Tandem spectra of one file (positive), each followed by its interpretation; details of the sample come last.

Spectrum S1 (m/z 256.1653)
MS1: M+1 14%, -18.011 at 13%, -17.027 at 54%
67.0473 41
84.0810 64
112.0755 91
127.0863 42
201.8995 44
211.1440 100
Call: Ion formula probably C12H22N3O3+. (p = 0.82). RT 18.3 min. Energy setting: 50.
Peak formulas, by exact mass: 84.0810 C5H10N+; 112.0755 C6H10NO+; 127.0863 C6H11N2O+; 211.1440 C11H19N2O2+

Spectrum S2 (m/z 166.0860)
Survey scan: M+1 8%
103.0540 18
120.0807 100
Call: Putatively Phenylalanine (C9H11NO2, [M+H]+): NC(Cc1ccccc1)C(=O)O. Belongs to Organic acids and derivatives > Carboxylic acids and derivatives. RT 18.3 min. Energy setting: 50.
Peak formulas, by exact mass: 103.0540 C8H7+; 120.0807 C8H10N+

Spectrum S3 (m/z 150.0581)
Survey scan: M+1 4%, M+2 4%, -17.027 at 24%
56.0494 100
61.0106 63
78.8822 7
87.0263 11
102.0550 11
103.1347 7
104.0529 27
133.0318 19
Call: Methionine, C5H11NO2S, [M+H]+, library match (level 2). SMILES CSCCC(N)C(=O)O. Class: Organic acids and derivatives > Carboxylic acids and derivatives. RT 18.3 min. Energy setting: 50.
Peak formulas, by exact mass: 56.0494 C3H6N+; 61.0106 C2H5S+; 102.0550 C4H8NO2+; 104.0529 C4H10NS+; 133.0318 C5H9O2S+

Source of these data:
Organism or sample type: Escherichia coli
Acquired on: Thermo Orbitrap Exploris 240
This injection: dose: 4x MIC; material: culture supernatant; strain: clinical isolate; time: 4 h
Data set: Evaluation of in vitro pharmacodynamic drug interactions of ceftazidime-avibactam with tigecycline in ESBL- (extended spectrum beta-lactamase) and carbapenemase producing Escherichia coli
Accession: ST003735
